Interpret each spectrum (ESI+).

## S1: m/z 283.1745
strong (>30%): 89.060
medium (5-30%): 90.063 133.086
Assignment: Ion formula C12H27O7+; adduct and structure open. Another ion of the same compound would help confirm this. tR 9.3 min.
Peak formulas, by exact mass: m/z 89.060 C4H9O2+ (loss of C8H18O5); m/z 133.086 C6H13O3+ (loss of C6H14O4)

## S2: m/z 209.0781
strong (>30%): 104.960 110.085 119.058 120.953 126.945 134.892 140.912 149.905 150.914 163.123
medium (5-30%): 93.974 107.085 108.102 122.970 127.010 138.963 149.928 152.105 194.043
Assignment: Unassigned. tR 7.5 min.

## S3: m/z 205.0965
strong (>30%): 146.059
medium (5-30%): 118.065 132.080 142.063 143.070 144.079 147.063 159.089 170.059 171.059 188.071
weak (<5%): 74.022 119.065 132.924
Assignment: Tryptophan, C11H12N2O2, [M+H]+, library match (level 2). SMILES NC(Cc1c[nH]c2ccccc12)C(=O)O. tR 7.4 min.
Peak formulas, by exact mass: m/z 118.065 C8H8N+ (*c1c[nH]c2ccccc12); m/z 132.080 C9H10N+ (*Cc1c[nH]c2ccccc12); m/z 146.059 C9H8NO+ (loss of C2H5NO); m/z 170.059 C11H8NO+ (loss of H2O + NH3); m/z 188.071 C11H10NO2+ (loss of NH3)

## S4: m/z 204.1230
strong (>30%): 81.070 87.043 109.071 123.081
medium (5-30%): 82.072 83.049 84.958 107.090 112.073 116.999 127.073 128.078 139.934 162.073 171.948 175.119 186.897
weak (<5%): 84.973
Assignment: Ion formula C9H18NO4+; adduct and structure open. tR 9.1 min.
Peak formulas, by exact mass: m/z 81.070 C6H9+ (loss of C3H9NO4); m/z 83.049 C5H7O+ (loss of C4H11NO3); m/z 87.043 C4H7O2+ (loss of C5H11NO2); m/z 123.081 C8H11O+ (loss of CH7NO3)

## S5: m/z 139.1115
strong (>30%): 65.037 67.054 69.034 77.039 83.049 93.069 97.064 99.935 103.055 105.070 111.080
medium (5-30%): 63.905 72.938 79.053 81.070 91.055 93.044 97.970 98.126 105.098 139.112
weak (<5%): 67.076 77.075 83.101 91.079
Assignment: Ion formula C9H15O+; adduct and structure open. tR 10.0 min.
Peak formulas, by exact mass: m/z 67.054 C5H7+ (loss of C4H8O); m/z 69.034 C4H5O+ (loss of C5H10); m/z 77.039 C6H5+ (loss of C3H10O); m/z 79.053 C6H7+ (loss of C3H8O); m/z 81.070 C6H9+ (loss of C3H6O); m/z 83.049 C5H7O+ (loss of C4H8); m/z 97.064 C6H9O+ (loss of C3H6); m/z 105.070 C8H9+ (loss of CH6O); m/z 111.080 C7H11O+ (loss of C2H4); m/z 139.112 precursor
Chance of each structure for C9H14O [M+H]+: Isophorone, CC1=CC(=O)CC(C)(C)C1, p=0.34; CC(C)C1C=CC(=O)CC1, p=0.15; 3,5-dimethylcyclohept-2-en-1-one, CC1=CC(=O)CCC(C)C1, p=0.04; other, p=0.47

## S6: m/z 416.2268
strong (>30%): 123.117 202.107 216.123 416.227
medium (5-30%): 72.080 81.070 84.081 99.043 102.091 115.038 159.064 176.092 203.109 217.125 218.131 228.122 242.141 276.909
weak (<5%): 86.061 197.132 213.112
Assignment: Ion C20H34NO8+, likely [M+H]+ of C20H33NO8; structure open. tR 10.3 min.
Peak formulas, by exact mass: m/z 72.080 C4H10N+; m/z 81.070 C6H9+; m/z 84.081 C5H10N+; m/z 86.061 C4H8NO+; m/z 99.043 C5H7O2+; m/z 102.091 C5H12NO+; m/z 115.038 C5H7O3+; m/z 123.117 C9H15+; m/z 159.064 C7H11O4+; m/z 176.092 C7H14NO4+; m/z 197.132 C15H17+; m/z 202.107 C9H16NO4+; m/z 213.112 C11H17O4+; m/z 216.123 C10H18NO4+; m/z 228.122 C11H18NO4+ (loss of C9H16O4); m/z 416.227 precursor
Chance of each structure for C20H33NO8 [M+H]+: COC(=O)CCC(=O)OCCN1C(C)(C)CC(OC(=O)CCC(=O)O)CC1(C)C (in silico), p=0.17; other, p=0.83

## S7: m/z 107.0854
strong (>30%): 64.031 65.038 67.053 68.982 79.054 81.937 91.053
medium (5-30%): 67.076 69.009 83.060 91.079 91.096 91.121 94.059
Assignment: Ion formula C8H11+; adduct and structure open. tR 8.2 min.
Peak formulas, by exact mass: m/z 64.031 C5H4+•; m/z 65.038 C5H5+ (loss of C3H6); m/z 67.053 C5H7+ (loss of C3H4); m/z 79.054 C6H7+ (loss of C2H4)

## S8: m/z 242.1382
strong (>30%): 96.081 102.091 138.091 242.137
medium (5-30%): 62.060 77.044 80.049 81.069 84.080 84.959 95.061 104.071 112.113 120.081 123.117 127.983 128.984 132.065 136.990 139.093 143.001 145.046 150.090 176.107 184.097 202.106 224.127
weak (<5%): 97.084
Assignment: Ion C12H20NO4+, likely [M+H]+ of C12H19NO4; structure open. tR 8.3 min.
Peak formulas, by exact mass: m/z 62.060 C2H8NO+ (loss of C10H12O3); m/z 80.049 C5H6N+ (loss of C7H14O4); m/z 81.069 C6H9+ (loss of C6H11NO4); m/z 84.080 C5H10N+ (loss of C7H10O4); m/z 96.081 C6H10N+ (loss of C6H10O4); m/z 102.091 C5H12NO+ (loss of C7H8O3); m/z 104.071 C4H10NO2+ (loss of C8H10O2); m/z 120.081 C8H10N+ (loss of C4H10O4); m/z 123.117 C9H15+ (loss of C3H5NO4); m/z 132.065 C5H10NO3+ (loss of C7H10O); m/z 138.091 C8H12NO+ (loss of C4H8O3); m/z 176.107 C11H14NO+ (loss of CH6O3); m/z 184.097 C9H14NO3+ (loss of C3H6O); m/z 202.106 C9H16NO4+ (loss of C3H4); m/z 224.127 C12H18NO3+ (loss of H2O); m/z 242.137 precursor

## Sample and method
Organism: Homo sapiens
MS platform: 6540 Q-TOF LC/MS
Preparation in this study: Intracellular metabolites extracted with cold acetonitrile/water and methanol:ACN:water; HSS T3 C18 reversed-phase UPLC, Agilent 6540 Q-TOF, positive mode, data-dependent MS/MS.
Sample metadata: material: MAIT cells (CD161+ TCR Va7.2+), intracellular extract; time: 16 h; treatment: unstimulated control
Title: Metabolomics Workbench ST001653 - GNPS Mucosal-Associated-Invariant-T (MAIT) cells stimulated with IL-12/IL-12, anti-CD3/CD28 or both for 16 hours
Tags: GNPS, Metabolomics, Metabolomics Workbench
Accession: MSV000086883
